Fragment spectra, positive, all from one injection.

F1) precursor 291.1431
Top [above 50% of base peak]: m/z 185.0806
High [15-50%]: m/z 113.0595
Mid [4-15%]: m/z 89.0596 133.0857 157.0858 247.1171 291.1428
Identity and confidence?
Tentative composition C13H23O7+. tR 2.3 min.
Peaks: m/z 291.1428 precursor | m/z 247.1171 C11H19O6+ loss of C2H4O | m/z 185.0806 C9H13O4+ | m/z 157.0858 C8H13O3+ | m/z 133.0857 C6H13O3+ | m/z 113.0595 C6H9O2+ | m/z 89.0596 C4H9O2+

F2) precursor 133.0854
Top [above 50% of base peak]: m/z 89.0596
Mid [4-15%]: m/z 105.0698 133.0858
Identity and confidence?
Ion formula C6H13O3+; adduct and structure open. May be an in-source fragment. tR 2.3 min.
Peaks: m/z 133.0858 precursor | m/z 89.0596 C4H9O2+ loss of C2H4O

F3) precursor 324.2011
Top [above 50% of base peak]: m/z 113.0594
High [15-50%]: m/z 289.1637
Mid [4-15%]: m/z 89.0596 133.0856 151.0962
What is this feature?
Tentative composition C14H30NO7+. Another ion of the same compound would help confirm this. tR 2.6 min.
Peaks: m/z 289.1637 C14H25O6+ loss of H2O + NH3 | m/z 151.0962 C6H15O4+ | m/z 133.0856 C6H13O3+ | m/z 113.0594 C6H9O2+ | m/z 89.0596 C4H9O2+

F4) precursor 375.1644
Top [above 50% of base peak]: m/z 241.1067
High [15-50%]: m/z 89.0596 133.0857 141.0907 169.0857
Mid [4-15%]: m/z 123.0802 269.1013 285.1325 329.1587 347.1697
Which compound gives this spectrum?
Tentative composition C17H27O9+. tR 2.6 min.
Peaks: m/z 347.1697 C16H27O8+ loss of CO | m/z 329.1587 C16H25O7+ loss of CH2O2 | m/z 285.1325 C14H21O6+ loss of C3H6O3 | m/z 269.1013 C13H17O6+ | m/z 241.1067 C12H17O5+ | m/z 169.0857 C9H13O3+ | m/z 141.0907 C8H13O2+ | m/z 133.0857 C6H13O3+ | m/z 123.0802 C8H11O+ | m/z 89.0596 C4H9O2+

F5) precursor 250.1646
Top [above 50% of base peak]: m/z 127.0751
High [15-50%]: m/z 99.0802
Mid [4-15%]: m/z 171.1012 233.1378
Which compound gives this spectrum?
Ion formula C11H24NO5+; adduct and structure open. tR 2.2 min.
Peaks: m/z 233.1378 C11H21O5+ loss of NH3 | m/z 171.1012 C9H15O3+ loss of C2H9NO2 | m/z 127.0751 C7H11O2+ | m/z 99.0802 C6H11O+

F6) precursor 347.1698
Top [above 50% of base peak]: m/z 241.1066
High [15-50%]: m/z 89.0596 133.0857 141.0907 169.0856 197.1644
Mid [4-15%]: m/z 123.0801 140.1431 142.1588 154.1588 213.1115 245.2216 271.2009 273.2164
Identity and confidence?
Ion formula C16H27O8+; adduct and structure open. tR 2.3 min.
Peaks: m/z 241.1066 C12H17O5+ | m/z 213.1115 C11H17O4+ | m/z 169.0856 C9H13O3+ | m/z 141.0907 C8H13O2+ | m/z 133.0857 C6H13O3+ | m/z 123.0801 C8H11O+ | m/z 89.0596 C4H9O2+

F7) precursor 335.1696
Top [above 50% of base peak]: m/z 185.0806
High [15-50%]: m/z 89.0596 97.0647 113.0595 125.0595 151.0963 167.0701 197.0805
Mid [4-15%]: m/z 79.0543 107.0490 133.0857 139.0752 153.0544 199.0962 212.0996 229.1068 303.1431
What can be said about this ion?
Tentative composition C15H27O8+. tR 2.4 min.
Peaks: m/z 303.1431 C14H23O7+ loss of CH4O | m/z 229.1068 C11H17O5+ | m/z 199.0962 C10H15O4+ | m/z 185.0806 C9H13O4+ | m/z 167.0701 C9H11O3+ | m/z 153.0544 C8H9O3+ | m/z 151.0963 C6H15O4+ | m/z 139.0752 C8H11O2+ | m/z 133.0857 C6H13O3+ | m/z 125.0595 C7H9O2+ | m/z 113.0595 C6H9O2+ | m/z 107.0490 C7H7O+ | m/z 97.0647 C6H9O+ | m/z 89.0596 C4H9O2+ | m/z 79.0543 C6H7+

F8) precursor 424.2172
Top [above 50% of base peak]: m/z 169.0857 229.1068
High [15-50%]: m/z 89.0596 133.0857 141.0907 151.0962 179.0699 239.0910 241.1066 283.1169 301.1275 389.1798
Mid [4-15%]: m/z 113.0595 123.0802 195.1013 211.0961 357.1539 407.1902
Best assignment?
Likely formula C18H30O10 ([M+NH4]+, ion C18H34NO10+). tR 2.6 min.
Peaks: m/z 407.1902 C18H31O10+ loss of NH3 | m/z 389.1798 C18H29O9+ loss of H2O + NH3 | m/z 357.1539 C17H25O8+ loss of CH9NO2 | m/z 229.1068 C11H17O5+ | m/z 211.0961 C11H15O4+ | m/z 195.1013 C11H15O3+ | m/z 179.0699 C10H11O3+ | m/z 169.0857 C9H13O3+ | m/z 151.0962 C6H15O4+ | m/z 141.0907 C8H13O2+ | m/z 133.0857 C6H13O3+ | m/z 123.0802 C8H11O+ | m/z 113.0595 C6H9O2+ | m/z 89.0596 C4H9O2+

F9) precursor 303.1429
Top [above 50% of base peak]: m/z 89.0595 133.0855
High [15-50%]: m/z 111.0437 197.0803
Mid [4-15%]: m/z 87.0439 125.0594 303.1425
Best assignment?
Tentative composition C14H23O7+. tR 2.3 min.
Peaks: m/z 303.1425 precursor | m/z 197.0803 C10H13O4+ | m/z 133.0855 C6H13O3+ | m/z 125.0594 C7H9O2+ | m/z 111.0437 C6H7O2+ | m/z 89.0595 C4H9O2+ | m/z 87.0439 C4H7O2+

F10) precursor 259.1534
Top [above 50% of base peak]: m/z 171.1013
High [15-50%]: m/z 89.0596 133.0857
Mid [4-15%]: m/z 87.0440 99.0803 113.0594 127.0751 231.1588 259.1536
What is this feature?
Ion formula C13H23O5+; adduct and structure open. tR 2.3 min.
Peaks: m/z 259.1536 precursor | m/z 231.1588 C12H23O4+ loss of CO | m/z 171.1013 C9H15O3+ loss of C4H8O2 | m/z 133.0857 C6H13O3+ | m/z 127.0751 C7H11O2+ | m/z 113.0594 C6H9O2+ | m/z 99.0803 C6H11O+ | m/z 89.0596 C4H9O2+ | m/z 87.0440 C4H7O2+

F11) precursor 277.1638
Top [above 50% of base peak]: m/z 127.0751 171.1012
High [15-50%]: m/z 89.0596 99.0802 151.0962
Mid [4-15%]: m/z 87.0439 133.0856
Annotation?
Likely formula C13H24O6 ([M+H]+, ion C13H25O6+). tR 2.3 min.
Peaks: m/z 171.1012 C9H15O3+ | m/z 151.0962 C6H15O4+ | m/z 133.0856 C6H13O3+ | m/z 127.0751 C7H11O2+ | m/z 99.0802 C6H11O+ | m/z 89.0596 C4H9O2+ | m/z 87.0439 C4H7O2+

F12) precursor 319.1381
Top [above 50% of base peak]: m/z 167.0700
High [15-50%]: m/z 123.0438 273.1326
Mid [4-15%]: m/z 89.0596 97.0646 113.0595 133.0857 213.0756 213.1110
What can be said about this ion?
Tentative composition C14H23O8+. tR 2.2 min.
Peaks: m/z 273.1326 C13H21O6+ loss of CH2O2 | m/z 213.1110 C11H17O4+ | m/z 213.0756 C10H13O5+ | m/z 167.0700 C9H11O3+ | m/z 133.0857 C6H13O3+ | m/z 123.0438 C7H7O2+ | m/z 113.0595 C6H9O2+ | m/z 97.0646 C6H9O+ | m/z 89.0596 C4H9O2+

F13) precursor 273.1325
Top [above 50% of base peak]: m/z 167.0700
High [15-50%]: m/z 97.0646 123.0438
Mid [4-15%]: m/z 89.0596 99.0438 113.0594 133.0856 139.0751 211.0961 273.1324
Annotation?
Tentative composition C13H21O6+. tR 2.3 min.
Peaks: m/z 273.1324 precursor | m/z 211.0961 C11H15O4+ loss of C2H6O2 | m/z 167.0700 C9H11O3+ | m/z 139.0751 C8H11O2+ | m/z 133.0856 C6H13O3+ | m/z 123.0438 C7H7O2+ | m/z 113.0594 C6H9O2+ | m/z 99.0438 C5H7O2+ | m/z 97.0646 C6H9O+ | m/z 89.0596 C4H9O2+

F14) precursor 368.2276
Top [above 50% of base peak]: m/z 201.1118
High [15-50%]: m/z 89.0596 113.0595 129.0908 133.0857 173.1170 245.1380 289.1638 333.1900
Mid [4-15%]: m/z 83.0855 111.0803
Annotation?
Likely formula C16H30O8 ([M+NH4]+, ion C16H34NO8+). tR 2.6 min.
Ranked candidates for C16H30O8 [M+NH4]+: 0.48 O=C(O)CCCCCCC(=O)OCCOCCOCCOCCO | 0.05 O=C(CCCCCCC(=O)OCCOCCO)OCCOCCO (in silico) | 0.47 other
Peaks: m/z 333.1900 C16H29O7+ loss of H2O + NH3 | m/z 289.1638 C14H25O6+ loss of C2H9NO2 | m/z 201.1118 C10H17O4+ | m/z 173.1170 C9H17O3+ | m/z 133.0857 C6H13O3+ | m/z 129.0908 C7H13O2+ | m/z 113.0595 C6H9O2+ | m/z 111.0803 C7H11O+ | m/z 89.0596 C4H9O2+ | m/z 83.0855 C6H11+

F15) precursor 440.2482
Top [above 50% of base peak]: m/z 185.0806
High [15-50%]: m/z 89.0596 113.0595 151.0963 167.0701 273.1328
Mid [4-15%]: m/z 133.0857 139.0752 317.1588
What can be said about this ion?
Likely formula C19H34O10 ([M+NH4]+, ion C19H38NO10+). tR 2.6 min.
Peaks: m/z 185.0806 C9H13O4+ | m/z 167.0701 C9H11O3+ | m/z 151.0963 C6H15O4+ | m/z 139.0752 C8H11O2+ | m/z 133.0857 C6H13O3+ | m/z 113.0595 C6H9O2+ | m/z 89.0596 C4H9O2+

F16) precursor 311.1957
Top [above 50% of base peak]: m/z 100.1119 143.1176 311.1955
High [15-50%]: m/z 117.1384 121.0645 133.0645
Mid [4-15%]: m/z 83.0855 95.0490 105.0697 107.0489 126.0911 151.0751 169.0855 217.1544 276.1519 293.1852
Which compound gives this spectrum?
Likely formula C16H26N2O4 ([M+H]+, ion C16H27N2O4+). tR 2.4 min.
Ranked candidates for C16H26N2O4 [M+H]+: 0.10 NCCCCCCNC(=O)OCC(O)COc1ccccc1 (in silico) | 0.90 other
Peaks: m/z 311.1955 precursor | m/z 293.1852 C16H25N2O3+ loss of H2O | m/z 217.1544 C10H21N2O3+ loss of C6H6O | m/z 169.0855 C9H13O3+ | m/z 151.0751 C9H11O2+ | m/z 143.1176 C7H15N2O+ | m/z 133.0645 C9H9O+ | m/z 126.0911 C7H12NO+ | m/z 121.0645 C8H9O+ | m/z 117.1384 C6H17N2+ | m/z 107.0489 C7H7O+ | m/z 105.0697 C8H9+ | m/z 100.1119 C6H14N+ | m/z 95.0490 C6H7O+ | m/z 83.0855 C6H11+

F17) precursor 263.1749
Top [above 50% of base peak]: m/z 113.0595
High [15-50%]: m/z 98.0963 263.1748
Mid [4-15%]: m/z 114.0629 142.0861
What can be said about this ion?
Ion formula C15H23N2O2+; adduct and structure open. tR 2.4 min.
Peaks: m/z 263.1748 precursor | m/z 142.0861 C7H12NO2+ | m/z 113.0595 C6H9O2+ | m/z 98.0963 C6H12N+

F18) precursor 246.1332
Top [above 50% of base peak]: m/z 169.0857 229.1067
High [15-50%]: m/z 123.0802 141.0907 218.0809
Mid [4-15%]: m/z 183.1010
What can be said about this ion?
Likely formula C11H16O5 ([M+NH4]+, ion C11H20NO5+). tR 2.2 min.
Peaks: m/z 229.1067 C11H17O5+ loss of NH3 | m/z 183.1010 C10H15O3+ loss of CH5NO2 | m/z 169.0857 C9H13O3+ loss of C2H7NO2 | m/z 141.0907 C8H13O2+ | m/z 123.0802 C8H11O+

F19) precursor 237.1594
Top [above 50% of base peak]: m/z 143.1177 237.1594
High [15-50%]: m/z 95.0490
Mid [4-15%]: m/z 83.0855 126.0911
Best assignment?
Likely formula C13H20N2O2 ([M+H]+, ion C13H21N2O2+). tR 2.2 min.
Peaks: m/z 237.1594 precursor | m/z 143.1177 C7H15N2O+ loss of C6H6O | m/z 126.0911 C7H12NO+ | m/z 95.0490 C6H7O+ | m/z 83.0855 C6H11+

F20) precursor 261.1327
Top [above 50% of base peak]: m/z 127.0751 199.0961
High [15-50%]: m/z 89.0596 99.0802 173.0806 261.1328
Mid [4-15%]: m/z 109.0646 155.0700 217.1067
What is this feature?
Ion formula C12H21O6+; adduct and structure open. tR 2.3 min.
Peaks: m/z 261.1328 precursor | m/z 217.1067 C10H17O5+ loss of C2H4O | m/z 199.0961 C10H15O4+ loss of C2H6O2 | m/z 173.0806 C8H13O4+ loss of C4H8O2 | m/z 155.0700 C8H11O3+ | m/z 127.0751 C7H11O2+ | m/z 109.0646 C7H9O+ | m/z 99.0802 C6H11O+ | m/z 89.0596 C4H9O2+

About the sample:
Organism or sample type: Homo sapiens
MS platform: Q Exactive
Preparation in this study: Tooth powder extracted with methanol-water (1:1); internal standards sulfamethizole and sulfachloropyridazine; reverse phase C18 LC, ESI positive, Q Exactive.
Material: tooth powder
Method: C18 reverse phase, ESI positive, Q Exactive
Clinical group: no disease reported
Extract: methanol-water (1:1)
Title: phase2 1000 teeth
Tags: Teeth, Stains
